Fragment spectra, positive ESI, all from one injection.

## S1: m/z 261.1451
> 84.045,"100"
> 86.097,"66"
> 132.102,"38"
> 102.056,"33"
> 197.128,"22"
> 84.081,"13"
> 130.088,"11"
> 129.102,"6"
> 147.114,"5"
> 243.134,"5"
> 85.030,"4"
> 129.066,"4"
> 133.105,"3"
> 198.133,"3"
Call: Likely formula C11H20N2O5 ([M+H]+, ion C11H21N2O5+). (p = 0.99). Observed at 0.8 min.
Ranked candidates for C11H20N2O5 [M+H]+: Glu-Leu, CC(C)CC(NC(=O)C(N)CCC(=O)O)C(=O)O, p=0.50 | glutamylisoleucine, CCC(C)C(NC(=O)C(N)CCC(=O)O)C(=O)O, p=0.04 | other, p=0.46
Fragment ions: m/z 243.134 C11H19N2O4+ loss of H2O | m/z 197.128 C10H17N2O2+ loss of CH2O2 + H2O | m/z 147.114 C6H15N2O2+ | m/z 132.102 C6H14NO2+ | m/z 102.056 C4H8NO2+ | m/z 86.097 C5H12N+ | m/z 84.081 C5H10N+ | m/z 84.045 C4H6NO+

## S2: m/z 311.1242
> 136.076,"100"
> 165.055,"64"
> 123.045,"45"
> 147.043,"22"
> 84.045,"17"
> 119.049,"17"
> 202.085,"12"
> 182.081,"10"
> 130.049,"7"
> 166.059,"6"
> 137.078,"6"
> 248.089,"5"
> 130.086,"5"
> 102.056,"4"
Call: Level 2: Glutamyltyrosine | C14H18N2O6 | [M+H]+ | NC(CCC(=O)NC(Cc1ccc(O)cc1)C(=O)O)C(=O)O. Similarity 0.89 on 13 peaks. Observed at 0.6 min.
Fragment ions: m/z 182.081 C9H12NO3+ (*NC(Cc1ccc(O)cc1)C(=O)O) | m/z 165.055 C9H9O3+ (*C(Cc1ccc(O)cc1)C(=O)O) | m/z 147.043 C9H7O2+ | m/z 136.076 C8H10NO+ tyrosine immonium | m/z 130.049 C5H8NO3+ (*C(=O)CCC(N)C(=O)O) | m/z 123.045 C7H7O2+ | m/z 119.049 C8H7O+ | m/z 84.045 C4H6NO+

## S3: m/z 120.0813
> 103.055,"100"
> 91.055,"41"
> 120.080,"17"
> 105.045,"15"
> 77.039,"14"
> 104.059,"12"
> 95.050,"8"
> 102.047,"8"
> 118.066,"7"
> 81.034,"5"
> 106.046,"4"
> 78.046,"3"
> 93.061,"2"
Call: Ion formula C8H10N+; adduct and structure open. Possibly formed in the source. (p = 1.00). Observed at 0.5 min.
Fragment ions: m/z 103.055 C8H7+ loss of NH3 | m/z 91.055 C7H7+ loss of CH3N | m/z 77.039 C6H5+ loss of C2H5N

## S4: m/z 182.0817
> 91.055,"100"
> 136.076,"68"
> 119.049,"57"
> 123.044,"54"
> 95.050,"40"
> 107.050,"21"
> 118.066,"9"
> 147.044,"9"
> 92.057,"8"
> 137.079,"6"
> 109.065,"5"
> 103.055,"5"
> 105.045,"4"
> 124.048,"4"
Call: Level 2: Tyrosine | C9H11NO3 | [M+H]+ | NC(Cc1ccc(O)cc1)C(=O)O. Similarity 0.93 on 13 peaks. Observed at 0.4 min.
Fragment ions: m/z 147.044 C9H7O2+ loss of H2O + NH3 | m/z 136.076 C8H10NO+ tyrosine immonium | m/z 123.044 C7H7O2+ loss of C2H5NO | m/z 119.049 C8H7O+ loss of CH5NO2 | m/z 118.066 C8H8N+ loss of CH2O2 + H2O | m/z 109.065 C7H9O+ (*Cc1ccc(O)cc1) | m/z 107.050 C7H7O+ hydroxybenzyl | m/z 103.055 C8H7+ loss of CH5NO3 | m/z 95.050 C6H7O+ (*c1ccc(O)cc1) | m/z 91.055 C7H7+ benzyl/tropylium

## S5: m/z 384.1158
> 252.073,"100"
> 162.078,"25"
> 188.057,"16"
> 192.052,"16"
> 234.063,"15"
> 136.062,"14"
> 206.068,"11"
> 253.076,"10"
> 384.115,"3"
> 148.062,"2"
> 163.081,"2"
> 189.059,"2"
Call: Neutral formula C14H17N5O8 ([M+H]+); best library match S-N6-succinyladenosine, SMILES O=C(O)CC(Nc1ncnc2c1ncn2C1OC(CO)C(O)C1O)C(=O)O. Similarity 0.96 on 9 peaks. Observed at 0.7 min.
Fragment ions: m/z 384.115 C14H18N5O8+ precursor | m/z 252.073 C9H10N5O4+ (*n1cnc2c(NC(CC(=O)O)C(=O)O)ncnc21) | m/z 206.068 C8H8N5O2+ | m/z 192.052 C7H6N5O2+ | m/z 188.057 C8H6N5O+ | m/z 162.078 C7H8N5+ | m/z 148.062 C6H6N5+ | m/z 136.062 C5H6N5+ protonated adenine

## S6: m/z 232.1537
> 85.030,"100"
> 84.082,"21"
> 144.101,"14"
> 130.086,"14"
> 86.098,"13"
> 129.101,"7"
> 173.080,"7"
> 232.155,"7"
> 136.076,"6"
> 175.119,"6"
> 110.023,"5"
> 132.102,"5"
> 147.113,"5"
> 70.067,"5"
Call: Lipid: CAR 4:0 (C11H21NO4, [M+H]+). Observed at 0.8 min.
Fragment ions: m/z 232.155 C11H22NO4+ precursor | m/z 144.101 C7H14NO2+ loss of C4H8O2 | m/z 136.076 C8H10NO+ loss of C3H12O3 | m/z 132.102 C6H14NO2+ | m/z 130.086 C6H12NO2+ | m/z 110.023 C5H4NO2+

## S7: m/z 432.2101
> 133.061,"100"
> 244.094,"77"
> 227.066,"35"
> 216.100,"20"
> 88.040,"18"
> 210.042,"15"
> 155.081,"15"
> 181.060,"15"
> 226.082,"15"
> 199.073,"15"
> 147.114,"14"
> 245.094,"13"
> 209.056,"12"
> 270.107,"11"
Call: Likely formula C17H29N5O8 ([M+H]+, ion C17H30N5O8+). (p = 0.95). Observed at 0.5 min.
Ranked candidates for C17H29N5O8 [M+H]+: CC(NC(=O)C(CCC(N)=O)NC(=O)C(N)CC(=O)O)C(=O)NC(C(=O)O)C(C)C (in silico), p=0.18 | other, p=0.82
Fragment ions: m/z 244.094 C9H14N3O5+ | m/z 227.066 C9H11N2O5+ | m/z 226.082 C9H12N3O4+ | m/z 209.056 C9H9N2O4+ | m/z 181.060 C6H7N5O2+• | m/z 155.081 C5H9N5O+• | m/z 133.061 C4H9N2O3+ | m/z 88.040 C3H6NO2+

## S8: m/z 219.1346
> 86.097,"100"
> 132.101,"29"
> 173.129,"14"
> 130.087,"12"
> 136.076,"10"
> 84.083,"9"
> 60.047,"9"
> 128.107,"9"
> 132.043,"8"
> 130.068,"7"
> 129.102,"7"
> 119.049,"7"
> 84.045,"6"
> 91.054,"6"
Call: Likely formula C9H18N2O4 ([M+H]+, ion C9H19N2O4+). (p = 0.97). Observed at 0.5 min.
Ranked candidates for C9H18N2O4 [M+H]+: Serylleucine, CC(C)CC(NC(=O)C(N)CO)C(=O)O, p=0.30 | Ser-Ile, CCC(C)C(NC(=O)C(N)CO)C(=O)O, p=0.06 | other, p=0.64
Fragment ions: m/z 173.129 C8H17N2O2+ loss of CH2O2 | m/z 136.076 C8H10NO+ loss of CH9NO3 | m/z 130.087 C6H12NO2+ loss of C3H7NO2 | m/z 128.107 C7H14NO+ loss of C2H5NO3 | m/z 119.049 C8H7O+ | m/z 91.054 C7H7+ | m/z 86.097 C5H12N+ | m/z 84.045 C4H6NO+

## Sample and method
Sample origin: Mus musculus
MS platform: impact
Method: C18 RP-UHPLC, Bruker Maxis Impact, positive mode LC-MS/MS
Keywords: GNPS, Metabolomics, mus musculus
Accession: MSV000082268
